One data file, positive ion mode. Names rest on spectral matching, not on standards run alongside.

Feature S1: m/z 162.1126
++++ [> 70 %]: 162.113 [C7H16NO3+ precursor]. +++ [30–70 %]: 102.092 [C5H12NO+ (C2H4O2 lost)] 103.040 [C4H7O3+ (C3H9N lost)]. ++ [10–30 %]: 85.029 [C4H5O2+ (C3H11NO lost)]. + [≤ 10 %]: 72.080 80.051 [C5H6N+ (C2H10O3 lost)] 103.095 130.064.
-> The ion is C7H16NO3+. Eluted at 0.2 min.

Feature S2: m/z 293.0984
++++ [> 70 %]: 132.066 [C5H10NO3+ (C5H7NO5 lost)]. +++ [30–70 %]: 160.061 [C6H10NO4+ (piece *CCN(CC(=O)O)CC(=O)O)]. ++ [10–30 %]: 86.061 [C4H8NO+] 114.055 [C5H8NO2+ (C5H9NO6 lost)]. + [≤ 10 %]: 74.060 [C3H8NO+] 88.040 [C3H6NO2+] 102.055 [C4H8NO2+ (C6H9NO6 lost)] 133.069.
-> Level 2: EDTA | C10H16N2O8 | [M+H]+ | C(=O)(O)CN(CCN(CC(=O)O)CC(=O)O)CC(=O)O Isomers are not excluded. (Organic acids and derivatives / Carboxylic acids and derivatives). Eluted at 0.3 min.

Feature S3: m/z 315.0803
++++ [> 70 %]: 315.080 [C10H16N2NaO8+ precursor]. ++ [10–30 %]: 182.043 [C6H9NNaO4+ (C4H7NO4 lost)] 257.074 [C8H14N2NaO6+ (C2H2O2 lost)]. + [≤ 10 %]: 132.065 138.054 [C5H9NNaO2+ (C5H7NO6 lost)] 154.012 [C4H5NNaO4+ (C6H11NO4 lost)] 156.026 [C4H7NNaO4+ (C6H9NO4 lost)] 160.061 183.045 211.068 239.063 256.065 258.078.
-> Neutral formula C10H16N2O8 ([M+Na]+); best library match EDTA, SMILES C(CN(CC(=O)O)CC(=O)O)N(CC(=O)O)CC(=O)O. Compound class: Carboxylic acids and derivatives. Eluted at 0.3 min.

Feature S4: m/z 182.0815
++++ [> 70 %]: 91.055 [C7H7+ benzyl/tropylium]. +++ [30–70 %]: 95.050 [C6H7O+ (piece *c1ccc(O)cc1)] 119.050 [C8H7O+ (CH5NO2 lost)] 123.044 [C7H7O2+ (C2H5NO lost)] 136.076 [C8H10NO+ tyrosine immonium]. ++ [10–30 %]: 107.050 [C7H7O+ hydroxybenzyl]. + [≤ 10 %]: 77.039 [C6H5+ phenyl] 92.058 118.066 [C8H8N+ (CH2O2 + H2O lost)] 120.053 147.045 [C9H7O2+ (H2O + NH3 lost)].
-> C9H11NO3, seen as [M+H]+. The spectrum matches Tyrosine, NC(Cc1ccc(O)cc1)C(=O)O (MSI level 2). Belongs to Carboxylic acids and derivatives. Eluted at 0.3 min.

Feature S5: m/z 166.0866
++++ [> 70 %]: 103.055 [C8H7+ (CH5NO2 lost)] 120.081 [C8H10N+ phenylalanine immonium]. ++ [10–30 %]: 121.084. + [≤ 10 %]: 77.039 79.055 [C6H7+ (piece *c1ccccc1)] 91.055 [C7H7+ benzyl/tropylium] 93.070 [C7H9+ (piece *Cc1ccccc1)] 104.058.
-> Neutral formula C9H11NO2 ([M+H]+); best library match Phenylalanine, SMILES C(N)(Cc1ccccc1)C(=O)O. Compound class: Organic acids and derivatives / Carboxylic acids and derivatives. Eluted at 0.5 min.

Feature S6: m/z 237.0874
++++ [> 70 %]: 146.061 [C9H8NO+ (C2H5NO3 lost)]. +++ [30–70 %]: 118.066 [C8H8N+ (C3H5NO4 lost)] 136.077 [C8H10NO+ (C3H3NO3 lost)]. ++ [10–30 %]: 94.065 [C6H8N+ (C5H5NO4 lost)] 120.045 [C7H6NO+ (C4H7NO3 lost)] 132.045 [C8H6NO+ (C3H7NO3 lost)] 174.056 [C10H8NO2+ (CH5NO2 lost)]. + [≤ 10 %]: 91.055 [C7H7+ (C4H6N2O4 lost)] 147.064 148.039 [C8H6NO2+ (C3H7NO2 lost)] 150.054 192.065 [C10H10NO3+ (CH3NO lost)].
-> Tentative: Formylkynurenine (C11H12N2O4, [M+H]+), NC(CC(=O)c1ccccc1NC=O)C(=O)O, or a close isomer. (Organic oxygen compounds / Organooxygen compounds). Eluted at 0.5 min.

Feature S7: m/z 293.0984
++++ [> 70 %]: 132.066 [C5H10NO3+ (C5H7NO5 lost)]. +++ [30–70 %]: 160.061 [C6H10NO4+ (piece *CCN(CC(=O)O)CC(=O)O)]. ++ [10–30 %]: 114.055 [C5H8NO2+ (C5H9NO6 lost)]. + [≤ 10 %]: 86.060 [C4H8NO+] 104.072 133.067 169.016.
-> C10H16N2O8, seen as [M+H]+. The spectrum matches EDTA, O=C(O)CN(CCN(CC(=O)O)CC(=O)O)CC(=O)O (MSI level 2). A positional isomer or stereoisomer could give the same spectrum. Class: Carboxylic acids and derivatives. Eluted at 0.8 min.

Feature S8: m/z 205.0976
++++ [> 70 %]: 118.065 [C8H8N+ (piece *c1c[nH]c2ccccc12)] 146.060 [C9H8NO+ (C2H5NO lost)]. +++ [30–70 %]: 143.073 [C10H9N+•] 144.080 [C10H10N+ (CH3NO2 lost)]. ++ [10–30 %]: 115.054 [C9H7+ (C2H6N2O2 lost)] 117.059 130.065 [C9H8N+ indolylmethyl (quinolinium)] 132.081 [C9H10N+ (piece *Cc1c[nH]c2ccccc12)] 142.066 [C10H8N+ (CH5NO2 lost)] 159.092 [C10H11N2+ tryptophan immonium] 170.060 [C11H8NO+ (H2O + NH3 lost)] 188.071 [C11H10NO2+ (NH3 lost)]. + [≤ 10 %]: 91.055 [C7H7+ (C4H6N2O2 lost)] 119.069 147.064.
-> [M+H]+, C11H12N2O2, c1ccc2c(CC(N)C(=O)O)c[nH]c2c1, Tryptophan [level 2] Isomers are not excluded. Class: Organoheterocyclic compounds / Indoles and derivatives. Eluted at 0.9 min.

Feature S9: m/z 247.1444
++++ [> 70 %]: 146.060 [C9H8NO+ (C5H11NO lost)]. +++ [30–70 %]: 118.065 [C8H8N+ (C6H11NO2 lost)] 144.081 [C10H10N+ (C4H9NO2 lost)] 188.070 [C11H10NO2+ (C3H9N lost)]. ++ [10–30 %]: 147.062 170.061 [C11H8NO+ (C3H11NO lost)]. + [≤ 10 %]: 117.072 143.067.
-> The ion is C14H19N2O2+. Class: Carboxylic acids and derivatives. Eluted at 1.3 min.

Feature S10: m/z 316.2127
++++ [> 70 %]: 102.092 [C5H12NO+]. +++ [30–70 %]: 123.117 [C9H15+ (C7H15NO5 lost)]. ++ [10–30 %]: 115.040 [C5H7O3+] 316.214 [C16H30NO5+ precursor]. + [≤ 10 %]: 81.070 [C6H9+] 84.083 124.119 128.107 [C7H14NO+ (C9H16O4 lost)] 149.059.
-> C16H30NO5+; most likely C16H29NO5 as [M+H]+. No structure assigned. Class: Fatty Acyls. Eluted at 2.8 min.
Chance of each structure for C16H29NO5 [M+H]+: COC(=O)CCC(=O)OCCN1C(C)(C)CC(O)CC1(C)C (0.11); CC1(C)CC(OC(=O)CCCC(=O)O)CC(C)(C)N1CCO (in silico) (0.03); COC(=O)CCC(=O)OC1CC(C)(C)N(CCO)C(C)(C)C1 (in silico) (0.03); none of these (0.83)

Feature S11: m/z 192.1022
++++ [> 70 %]: 192.102 [C11H14NO2+ precursor]. +++ [30–70 %]: 107.050 [C7H7O+ (C4H7NO lost)] 108.081 [C7H10N+ (C4H4O2 lost)] 134.061 [C8H8NO+ (C3H6O lost)] 150.091 [C9H12NO+ (C2H2O lost)]. ++ [10–30 %]: 107.073 [C7H9N+•] 135.044 [C8H7O2+ (C3H7N lost)] 149.084 [C9H11NO+•] 181.074. + [≤ 10 %]: 105.071 [C8H9+ (C3H5NO2 lost)] 105.964 139.982 148.078 151.095 164.071 [C9H10NO2+ (C2H4 lost)] 174.091 [C11H12NO+ (H2O lost)].
-> The ion is C11H14NO2+. Class: Pyridines and derivatives. Eluted at 2.8 min.

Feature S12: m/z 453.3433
++++ [> 70 %]: 453.344 [C24H45N4O4+ precursor]. +++ [30–70 %]: 209.166 [C12H21N2O+] 210.150 [C12H20NO2+] 435.334 [C24H43N4O3+ (H2O lost)]. ++ [10–30 %]: 100.112 [C6H14N+] 182.154 [C11H20NO+] 226.192 [C12H24N3O+] 326.280 [C18H36N3O2+ (C6H9NO2 lost)] 336.230 [C20H32O4+•] 436.335. + [≤ 10 %]: 111.046 128.071 [C6H10NO2+] 211.152 227.180 [C17H23+] 308.270 [C18H34N3O+ (C6H11NO3 lost)] 327.282 335.244 437.342.
-> The ion is C24H45N4O4+. Class: Lactams. Eluted at 3.9 min.

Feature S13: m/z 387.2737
++++ [> 70 %]: 205.131 [C10H18N2NaO+ (C10H18N2O lost)]. ++ [10–30 %]: 178.120 [C9H17NNaO+] 206.135.
-> The ion is C20H36N4NaO2+. Eluted at 4.1 min.

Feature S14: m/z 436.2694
++++ [> 70 %]: 436.268 [C24H38NO6+ precursor]. +++ [30–70 %]: 290.212 [C18H28NO2+ (C6H10O4 lost)]. ++ [10–30 %]: 418.258. + [≤ 10 %]: 123.120 179.130 186.955 262.215 272.200 274.215 291.218 292.226 308.222 [C18H30NO3+ (C6H8O3 lost)] 309.223 [C22H29O+ (C2H9NO5 lost)] 419.268 420.263 433.261.
-> The ion is C24H38NO6+. Eluted at 4.8 min.

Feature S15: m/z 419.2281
++++ [> 70 %]: 129.055 [C6H9O3+] 201.112 [C10H17O4+]. +++ [30–70 %]: 101.060 [C5H9O2+] 111.044 [C6H7O2+]. ++ [10–30 %]: 147.065 [C6H11O4+] 183.102 [C10H15O3+]. + [≤ 10 %]: 83.049 [C5H7O+] 112.048 130.059 202.115 274.217.
-> C20H34O9, [M+H]+: (AA-BD)2 linear or an isomer (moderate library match). O=C(O)CCCCC(=O)OCCCCOC(=O)CCCCC(=O)OCCCCO. Eluted at 5.1 min.

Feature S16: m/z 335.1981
++++ [> 70 %]: 105.070 [C8H9+]. ++ [10–30 %]: 243.135 [C12H15N6+ (C7H8 lost)] 335.197 [C19H23N6+ precursor]. + [≤ 10 %]: 103.054 [C8H7+] 106.074.
-> C19H23N6+; most likely C19H22N6 as [M+H]+. No structure assigned. Eluted at 5.4 min.
Chance of each structure for C19H22N6 [M+H]+: 2-N,4-N-bis(2-phenylethyl)-1,3,5-triazine-2,4,6-triamine, Nc1nc(NCCc2ccccc2)nc(NCCc2ccccc2)n1 (0.05); Cc1ccccc1CNc1nc(N)nc(NCc2ccccc2C)n1 (in silico) (0.05); Cc1ccc(CNc2nc(N)nc(NCc3ccc(C)cc3)n2)cc1 (in silico) (0.03); none of these (0.87)

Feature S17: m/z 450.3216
++++ [> 70 %]: 414.300 [C26H40NO3+ (2 H2O lost)]. +++ [30–70 %]: 201.164 [C15H21+] 321.257 [C24H33+ (C2H11NO5 lost)] 339.268 [C24H35O+ (C2H9NO4 lost)]. ++ [10–30 %]: 133.102 [C10H13+] 147.117 [C11H15+] 149.133 [C11H17+] 158.081 [C7H12NO3+] 159.117 [C12H15+] 161.133 [C12H17+] 163.149 [C12H19+] 175.148 [C13H19+] 177.128 [C12H17O+] 213.162 215.179 [C16H23+] 322.262 340.275 415.303.
-> [M+H]+, C26H43NO5, CC(CCC(=O)NCC(=O)O)C1CCC2C3C(O)CC4CC(O)CCC4(C)C3CCC12C, Glycoursodeoxycholic acid [level 2] Could also be glycodeoxycholic acid (CC(CCC(=O)NCC(=O)O)C1CCC2C3CCC4CC(O)CCC4(C)C3CC(O)C12C). Class: Steroids and steroid derivatives. Eluted at 5.8 min.

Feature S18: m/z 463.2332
++++ [> 70 %]: 191.107 [C12H15O2+]. +++ [30–70 %]: 141.019 [C6H5O4+] 205.123 [C13H17O2+] 217.122 [C14H17O2+] 287.200 [C19H27O2+ (C6H8O6 lost)]. ++ [10–30 %]: 113.023 [C5H5O3+] 149.060 [C9H9O2+] 165.091 [C10H13O2+] 192.111 206.127 245.154 [C16H21O2+]. + [≤ 10 %]: 159.029 [C6H7O5+] 163.075 [C10H11O2+] 189.091 [C12H13O2+] 203.108 [C13H15O2+] 218.127 231.138 [C15H19O2+] 288.203.
-> The ion is C25H35O8+. Eluted at 6.0 min.

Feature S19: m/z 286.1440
++++ [> 70 %]: 201.054 [C12H9O3+ (piece *C(=O)C=CC=Cc1ccc2c(c1)OCO2)]. ++ [10–30 %]: 115.055 [C9H7+ (C8H13NO3 lost)] 135.044 [C8H7O2+ (C9H13NO lost)] 143.050 [C10H7O+ (C7H13NO2 lost)] 171.044 [C11H7O2+ (C6H13NO lost)] 286.143 [C17H20NO3+ precursor]. + [≤ 10 %]: 136.048 151.099 159.045 [C10H7O2+ (C7H13NO lost)] 173.060 [C11H9O2+ (piece *C=CC=Cc1ccc2c(c1)OCO2)] 202.058.
-> Putatively Piperine (C17H19NO3, [M+H]+): c1c(C=CC=CC(=O)N2CCCCC2)ccc2c1OCO2. Compound class: Alkaloids and derivatives. Eluted at 6.0 min.

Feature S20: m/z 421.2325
++++ [> 70 %]: 421.233 [C18H39NaO7P+ precursor]. +++ [30–70 %]: 146.982 [C2H5NaO4P+] 321.144 [C12H27NaO6P+ (C6H12O lost)] 419.183. ++ [10–30 %]: 221.055 [C6H15NaO5P+] 322.146. + [≤ 10 %]: 80.948 120.967 141.089 [C6H14NaO2+] 179.108 [C11H15O2+] 203.047 285.107 323.152 377.207 [C16H35NaO6P+ (C2H4O lost)] 419.286.
-> C18H39NaO7P+; most likely C18H39O7P as [M+Na]+. No structure assigned. Class: Organic phosphoric acids and derivatives. Eluted at 7.3 min.
Chance of each structure for C18H39O7P [M+Na]+: Tri(butoxyethyl)phosphate, CCCCOCCOP(=O)(OCCOCCCC)OCCOCCCC (0.16); none of these (0.84)

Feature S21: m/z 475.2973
++++ [> 70 %]: 251.048 [C12H12O4P+] 307.109 [C16H20O4P+ (C12H24 lost)] 363.172 [C20H28O4P+ (C8H16 lost)]. ++ [10–30 %]: 308.111 364.175. + [≤ 10 %]: 252.049 419.241.
-> C28H44O4P+; most likely C28H43O4P as [M+H]+. No structure assigned. Class: Organic phosphoric acids and derivatives. Eluted at 8.4 min.
Chance of each structure for C28H43O4P [M+H]+: bis(2,4-ditert-butylphenyl) hydrogen phosphate, CC(C)(C)c1ccc(OP(=O)(O)Oc2ccc(C(C)(C)C)cc2C(C)(C)C)c(C(C)(C)C)c1 (0.30); bis(2,6-ditert-butylphenyl) hydrogen phosphate, CC(C)(C)c1cccc(C(C)(C)C)c1OP(=O)(O)Oc1c(C(C)(C)C)cccc1C(C)(C)C (0.07); CC(C)(C)CC(C)(C)c1ccc(OP(=O)(O)Oc2ccc(C(C)(C)CC(C)(C)C)cc2)cc1 (0.04); bis(3,5-ditert-butylphenyl) hydrogen phosphate, CC(C)(C)c1cc(OP(=O)(O)Oc2cc(C(C)(C)C)cc(C(C)(C)C)c2)cc(C(C)(C)C)c1 (0.03); none of these (0.56)

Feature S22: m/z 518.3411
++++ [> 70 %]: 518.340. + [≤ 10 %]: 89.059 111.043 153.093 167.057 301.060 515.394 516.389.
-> No confident match or formula. Eluted at 9.0 min.

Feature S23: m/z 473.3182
++++ [> 70 %]: 361.192 [C21H30O3P+ (C8H16 lost)]. +++ [30–70 %]: 249.067 [C13H14O3P+] 305.131 [C17H22O3P+ (C12H24 lost)]. ++ [10–30 %]: 306.134 362.196 417.254. + [≤ 10 %]: 363.201 418.259.
-> C29H46O3P+; most likely C29H45O3P as [M+H]+. No structure assigned. Class: Benzene and substituted derivatives. Eluted at 9.8 min.
Chance of each structure for C29H45O3P [M+H]+: CC(C)(C)c1ccc(OP(C)(=O)Oc2ccc(C(C)(C)C)cc2C(C)(C)C)c(C(C)(C)C)c1 (0.25); bis(2,4-ditert-butylphenyl) methyl phosphite, COP(Oc1ccc(C(C)(C)C)cc1C(C)(C)C)Oc1ccc(C(C)(C)C)cc1C(C)(C)C (0.14); Cc1cc(C(C)(C)C)c(OP(O)Oc2ccc(C(C)(C)C)cc2C(C)(C)C)c(C(C)(C)C)c1 (0.11); none of these (0.50)

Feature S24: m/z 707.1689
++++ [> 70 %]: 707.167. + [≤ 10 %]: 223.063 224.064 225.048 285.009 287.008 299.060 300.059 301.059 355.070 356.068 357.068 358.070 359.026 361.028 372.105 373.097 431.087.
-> Not annotated. Eluted at 10.0 min.

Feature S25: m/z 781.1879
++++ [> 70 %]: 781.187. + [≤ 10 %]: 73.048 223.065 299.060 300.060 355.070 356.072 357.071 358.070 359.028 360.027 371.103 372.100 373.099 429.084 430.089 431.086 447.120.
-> Not annotated. Eluted at 10.5 min.

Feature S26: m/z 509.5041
++++ [> 70 %]: 254.248 [C16H32NO+] 282.280 [C18H36NO+]. ++ [10–30 %]: 226.218 [C14H28NO+] 253.264 [C16H33N2+] 255.254 271.275 [C16H35N2O+] 283.283 299.304 310.308. + [≤ 10 %]: 281.293 311.315 507.329.
-> C32H65N2O2+; most likely C32H64N2O2 as [M+H]+. No structure assigned. Class: Fatty Acyls. Eluted at 11.1 min.
Chance of each structure for C32H64N2O2 [M+H]+: N-[2-(tetradecanoylamino)ethyl]hexadecanamide, CCCCCCCCCCCCCCCC(=O)NCCNC(=O)CCCCCCCCCCCCC (0.50); none of these (0.50)

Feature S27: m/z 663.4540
++++ [> 70 %]: 495.268 [C30H40O4P+ (C12H24 lost)]. +++ [30–70 %]: 439.205 [C26H32O4P+] 496.270 551.329 [C34H48O4P+ (C8H16 lost)] 607.391 [C38H56O4P+ (C4H8 lost)]. ++ [10–30 %]: 383.142 [C22H24O4P+] 552.331 608.395 663.454 [C42H64O4P+ precursor]. + [≤ 10 %]: 123.043 209.077 440.201 497.279 609.395 661.480.
-> Putatively Tris(2,4-di-tert-butylphenyl)phosphate (C42H63O4P, [M+H]+): CC(C)(C)c1ccc(OP(=O)(Oc2ccc(C(C)(C)C)cc2C(C)(C)C)Oc2ccc(C(C)(C)C)cc2C(C)(C)C)c(C(C)(C)C)c1. (Organic phosphoric acids and derivatives). Eluted at 11.9 min.

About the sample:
Sample origin: Homo sapiens
Mass spectrometer: maXis
Preparation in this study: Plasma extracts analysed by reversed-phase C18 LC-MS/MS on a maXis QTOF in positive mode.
Material: blood plasma
Method: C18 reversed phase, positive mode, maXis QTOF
Project: ONR - Human-Plasma - QTOF
